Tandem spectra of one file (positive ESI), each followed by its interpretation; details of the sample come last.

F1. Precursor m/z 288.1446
98.060/68 = C5H8NO+
142.123/57 = C8H16NO+
154.123/43 = C9H16NO+
168.102/15 = C9H14NO2+
182.118/19 = C10H16NO2+
186.149/17 = C10H20NO2+
200.128/100 = C10H18NO3+
210.113/41 = C11H16NO3+
228.123/50 = C11H18NO4+
270.134/15 = C13H20NO5+
Call: Likely formula C13H21NO6 ([M+H]+, ion C13H22NO6+). Class: Carboxylic acids and derivatives. Estimated probability 0.91. tR 439 s.

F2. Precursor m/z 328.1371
86.097/75 = C5H12N+
126.055/3 = C6H8NO2+
127.087/19
132.102/16 = C6H14NO2+
155.082/5
161.079/6
197.092/37
236.024/4
296.110/32 = C12H19NNaO6+
328.137/100 = precursor
Call: Ion formula C13H23NNaO7+; adduct and structure open. Another ion of the same compound would help confirm this. Estimated probability 0.97. tR 440 s.

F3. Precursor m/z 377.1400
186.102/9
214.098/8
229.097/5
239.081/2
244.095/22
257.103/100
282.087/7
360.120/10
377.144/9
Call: Unassigned. tR 441 s.

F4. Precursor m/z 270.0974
108.081/6 = C7H10N+
109.065/4 = C7H9O+
156.029/19 = C6H6NO4+
168.029/40 = C7H6NO4+
178.086/9 = C10H12NO2+
182.045/7 = C8H8NO4+
206.082/3
210.076/9 = C10H12NO4+
224.092/100 = C11H14NO4+
229.058/65 = C9H11NO6+•
Call: Likely formula C12H15NO6 ([M+H]+, ion C12H16NO6+). Estimated probability 0.95. tR 441 s.
Structure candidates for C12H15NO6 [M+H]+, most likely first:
- CC(C)CC(NC(=O)c1ccc(C(=O)O)o1)C(=O)O (in silico): 0.09
- CC(C)CC(C(=O)O)N1C(=O)C=C(C(=O)O)CC1=O: 0.07
- CC(C)CC(NC(=O)c1cc(=O)c(O)co1)C(=O)O (in silico): 0.07
- something else: 0.77

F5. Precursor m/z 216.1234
84.081/2
101.047/2
102.055/7 = C4H8NO2+
128.107/19 = C7H14NO+
142.123/2
170.118/100 = C9H16NO2+
174.113/5 = C8H16NO3+
216.123/48 = precursor
Call: Likely formula C10H17NO4 ([M+H]+, ion C10H18NO4+). Class: Carboxylic acids and derivatives. Estimated probability 0.97. tR 449 s.

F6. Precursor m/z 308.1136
105.070/15 = C8H9+
144.081/19 = C10H10N+
156.081/38 = C11H10N+
174.091/30 = C11H12NO+
184.076/39 = C12H10NO+
202.086/93 = C12H12NO2+
220.097/60 = C12H14NO3+
230.081/82 = C13H12NO3+
248.092/100 = C13H14NO4+
308.112/15 = precursor
Call: C15H18NO6+ fits the precursor and fragments; [M+H]+ of C15H17NO6. Structure not assigned. tR 451 s.

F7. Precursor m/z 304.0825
91.054/3
103.054/3
121.065/3
131.049/2
142.065/2
144.081/30 = C10H10N+
170.060/5 = C11H8NO+
188.071/2
212.071/16 = C13H10NO2+
258.076/100 = C14H12NO4+
Call: Likely formula C15H13NO6 ([M+H]+, ion C15H14NO6+). Estimated probability 0.98. tR 452 s.

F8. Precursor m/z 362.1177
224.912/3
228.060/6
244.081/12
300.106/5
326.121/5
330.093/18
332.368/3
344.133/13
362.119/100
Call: Unassigned. tR 452 s.

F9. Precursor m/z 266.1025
144.081/5 = C10H10N+
146.060/5 = C9H8NO+
174.055/13 = C10H8NO2+
188.071/17 = C11H10NO2+
202.050/16 = C11H8NO3+
206.082/12 = C11H12NO3+
216.066/15 = C12H10NO3+
234.076/100 = C12H12NO4+
248.091/5 = C13H14NO4+
266.101/6 = precursor
Call: Likely formula C13H15NO5 ([M+H]+, ion C13H16NO5+). Estimated probability 0.97. tR 452 s.

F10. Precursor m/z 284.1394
130.065/100 = C9H8N+ indolylmethyl (quinolinium)
132.081/6 = C9H10N+ (*Cc1c[nH]c2ccccc12)
156.029/2
159.092/3 = C10H11N2+ tryptophan immonium
170.060/11 = C11H8NO+
284.139/18 = precursor
Call: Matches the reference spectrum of cyclo(L-Trp-L-Pro). Formula C16H17N3O2, ion [M+H]+, structure O=C1NC(Cc2c[nH]c3ccccc23)C(=O)N2CCCC12. No standard was run, so an isomer is possible. tR 452 s.

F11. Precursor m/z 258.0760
91.054/7 = C7H7+
144.081/100 = C10H10N+
152.107/6
170.060/23 = C11H8NO+
184.187/5
196.784/4
212.070/39 = C13H10NO2+
212.127/6
240.065/4 = C14H10NO3+
258.076/100 = precursor
Call: Ion formula C14H12NO4+; adduct and structure open. Estimated probability 1.00. tR 459 s.

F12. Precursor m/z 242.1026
100.040/5 = C4H6NO2+
112.039/23 = C5H6NO2+
128.034/7 = C5H6NO3+
140.034/12 = C6H6NO3+
158.045/5 = C6H8NO4+
159.969/5
168.102/51 = C9H14NO2+
196.097/20 = C10H14NO3+
214.108/100 = C10H16NO4+
242.103/16 = precursor
Call: Likely formula C11H15NO5 ([M+H]+, ion C11H16NO5+). Estimated probability 0.74. tR 459 s.

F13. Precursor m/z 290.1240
86.097/100 = C5H12N+
101.024/10 = C4H5O3+
132.102/23 = C6H14NO2+
144.029/9 = C5H6NO4+
156.102/12 = C8H14NO2+
184.097/22 = C9H14NO3+
212.092/66 = C10H14NO4+
230.103/38 = C10H16NO5+
244.118/81 = C11H18NO5+
258.097/27 = C11H16NO6+
Call: Likely formula C12H19NO7 ([M+H]+, ion C12H20NO7+). Estimated probability 0.98. tR 465 s.

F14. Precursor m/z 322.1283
156.081/57 = C11H10N+
174.091/33 = C11H12NO+
176.107/28 = C11H14NO+
184.076/27 = C12H10NO+
188.107/44 = C12H14NO+
202.087/62 = C12H12NO2+
230.082/94 = C13H12NO3+
234.113/100 = C13H16NO3+
262.106/37
276.123/25 = C15H18NO4+
Call: Likely formula C16H19NO6 ([M+H]+, ion C16H20NO6+). Estimated probability 0.94. tR 475 s.

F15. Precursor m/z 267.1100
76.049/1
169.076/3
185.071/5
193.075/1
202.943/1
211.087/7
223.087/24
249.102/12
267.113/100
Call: No annotation. tR 481 s.

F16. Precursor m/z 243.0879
172.087/15 = C10H10N3+
174.102/1
198.066/2 = C11H8N3O+
200.082/3 = C11H10N3O+
211.101/1
216.077/14 = C11H10N3O2+
243.088/100 = precursor
Call: Best structure, with high confidence: lumichrome, Cc1cc2nc3[nH]c(=O)[nH]c(=O)c3nc2cc1C (C12H10N4O2, [M+H]+). Class: Pteridines and derivatives. Estimated probability 0.95. tR 483 s.
Structure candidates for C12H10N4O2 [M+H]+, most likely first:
- lumichrome, Cc1cc2nc3[nH]c(=O)[nH]c(=O)c3nc2cc1C: 0.95
- something else: 0.05

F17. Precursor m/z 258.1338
85.028/5 = C4H5O2+
96.081/9 = C6H10N+
112.039/2 = C5H6NO2+
115.076/13 = C6H11O2+
144.065/3 = C6H10NO3+
170.045/39 = C7H8NO4+
180.102/7 = C10H14NO2+
192.101/2
212.128/3 = C11H18NO3+
258.134/100 = precursor
Call: Ion formula C12H20NO5+; adduct and structure open. Estimated probability 0.99. tR 485 s.

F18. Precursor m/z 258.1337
85.029/6 = C4H5O2+
96.081/14 = C6H10N+
115.075/19 = C6H11O2+
142.086/7 = C7H12NO2+
144.066/3 = C6H10NO3+
156.065/5 = C7H10NO3+
170.045/28 = C7H8NO4+
180.102/6 = C10H14NO2+
212.128/6 = C11H18NO3+
258.134/100 = precursor
Call: Ion formula C12H20NO5+; adduct and structure open. Estimated probability 0.99. tR 491 s.

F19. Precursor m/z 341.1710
110.048/11 = C5H6N2O+•
168.066/3
209.092/3
263.139/5 = C14H19N2O3+
265.118/100 = C13H17N2O4+
291.134/42 = C15H19N2O4+
309.144/10 = C15H21N2O5+
317.379/2
323.160/33 = C16H23N2O5+
341.170/58 = precursor
Call: Likely formula C16H24N2O6 ([M+H]+, ion C16H25N2O6+). Estimated probability 0.96. tR 492 s.

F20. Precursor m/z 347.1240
182.084/9
195.092/8 = C13H11N2+
199.086/15 = C12H11N2O+
223.087/18 = C14H11N2O+
241.098/11 = C14H13N2O2+
251.082/7 = C15H11N2O2+
257.092/6 = C14H13N2O3+
269.092/100 = C15H13N2O3+
287.102/32 = C15H15N2O4+
329.114/24 = C17H17N2O5+
Call: Likely formula C17H18N2O6 ([M+H]+, ion C17H19N2O6+). Estimated probability 0.83. tR 503 s.
Structure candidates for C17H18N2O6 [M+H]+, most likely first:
- COC(=O)C(O)C(O)c1cc2c([nH]c3ccccc32)c(C(O)CO)n1 (in silico): 0.12
- something else: 0.88

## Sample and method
Source: Fusarium culmorum and Serratia plymuthica
Mass spectrometer: Q-Exactive
Preparation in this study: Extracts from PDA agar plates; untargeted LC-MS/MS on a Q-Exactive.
Treatment: co-culture interaction zone
Medium: PDA agar
Title: Fusarium - Serratia Interaction
Accession: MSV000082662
